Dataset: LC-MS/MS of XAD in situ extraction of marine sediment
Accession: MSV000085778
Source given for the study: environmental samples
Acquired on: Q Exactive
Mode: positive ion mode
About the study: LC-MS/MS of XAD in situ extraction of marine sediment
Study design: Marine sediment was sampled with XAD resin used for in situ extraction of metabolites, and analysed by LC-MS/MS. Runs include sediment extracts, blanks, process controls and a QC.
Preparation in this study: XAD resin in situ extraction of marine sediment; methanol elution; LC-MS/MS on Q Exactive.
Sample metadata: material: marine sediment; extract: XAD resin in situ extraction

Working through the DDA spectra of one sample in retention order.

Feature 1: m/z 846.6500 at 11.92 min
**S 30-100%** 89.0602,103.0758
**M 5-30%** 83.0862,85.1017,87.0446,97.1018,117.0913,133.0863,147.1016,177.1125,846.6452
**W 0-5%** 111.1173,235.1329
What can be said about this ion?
Likely formula C43H88O14 ([M+NH4]+, ion C43H92NO14+). (p = 0.93).
Candidates for C43H88O14 [M+NH4]+, with the chance of each: 0.13 CCCCCCCCCCCCCCCCOCCOCCOCCOCCOCCOCCOCCOCCOCCOCCOCCOCCOCCOC (in silico) | 0.87 other
Peak assignments: 846.6452 precursor | 235.1329 C14H19O3+ | 177.1125 C8H17O4+ | 147.1016 C7H15O3+ | 133.0863 C6H13O3+ | 117.0913 C6H13O2+ | 111.1173 C8H15+ | 103.0758 C5H11O2+ | 97.1018 C7H13+ | 89.0602 C4H9O2+ | 87.0446 C4H7O2+ | 85.1017 C6H13+ | 83.0862 C6H11+

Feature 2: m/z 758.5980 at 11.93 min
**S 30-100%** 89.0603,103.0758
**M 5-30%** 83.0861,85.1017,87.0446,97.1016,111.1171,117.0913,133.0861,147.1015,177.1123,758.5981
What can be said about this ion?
Likely formula C39H80O12 ([M+NH4]+, ion C39H84NO12+). (p = 0.95).
Candidates for C39H80O12 [M+NH4]+, with the chance of each: 0.46 CCCCCCCCCCCCCCCCOCCOCCOCCOCCOCCOCCOCCOCCOCCOCCOCCOC | 0.54 other
Peak assignments: 758.5981 precursor | 177.1123 C8H17O4+ | 147.1015 C7H15O3+ | 133.0861 C6H13O3+ | 117.0913 C6H13O2+ | 111.1171 C8H15+ | 103.0758 C5H11O2+ | 97.1016 C7H13+ | 89.0603 C4H9O2+ | 87.0446 C4H7O2+ | 85.1017 C6H13+ | 83.0861 C6H11+

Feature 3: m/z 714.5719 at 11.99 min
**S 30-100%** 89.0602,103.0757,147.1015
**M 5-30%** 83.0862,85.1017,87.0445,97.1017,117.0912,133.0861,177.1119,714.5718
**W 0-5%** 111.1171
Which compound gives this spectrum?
Likely formula C37H76O11 ([M+NH4]+, ion C37H80NO11+). (p = 1.00).
Candidates for C37H76O11 [M+NH4]+, with the chance of each: 0.43 CCCCCCCCCCCCCCCCOCCOCCOCCOCCOCCOCCOCCOCCOCCOCCOC | 0.57 other
Peak assignments: 714.5718 precursor | 147.1015 C7H15O3+ | 117.0912 C6H13O2+ | 111.1171 C8H15+ | 103.0757 C5H11O2+ | 97.1017 C7H13+ | 87.0445 C4H7O2+ | 85.1017 C6H13+ | 83.0862 C6H11+

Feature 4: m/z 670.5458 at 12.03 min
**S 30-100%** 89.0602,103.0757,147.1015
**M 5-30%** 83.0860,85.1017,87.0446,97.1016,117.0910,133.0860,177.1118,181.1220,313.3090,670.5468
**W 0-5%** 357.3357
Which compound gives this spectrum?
Likely formula C35H72O10 ([M+NH4]+, ion C35H76NO10+). (p = 0.99).
Candidates for C35H72O10 [M+NH4]+, with the chance of each: 0.43 CCCCCCCCCCCCCCCCOCCOCCOCCOCCOCCOCCOCCOCCOCCOC | 0.57 other
Peak assignments: 670.5468 precursor | 181.1220 C11H17O2+ | 147.1015 C7H15O3+ | 117.0910 C6H13O2+ | 103.0757 C5H11O2+ | 97.1016 C7H13+ | 87.0446 C4H7O2+ | 85.1017 C6H13+ | 83.0860 C6H11+

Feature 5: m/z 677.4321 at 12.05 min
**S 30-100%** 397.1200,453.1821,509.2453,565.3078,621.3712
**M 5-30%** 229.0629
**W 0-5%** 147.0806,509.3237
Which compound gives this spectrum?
No annotation.
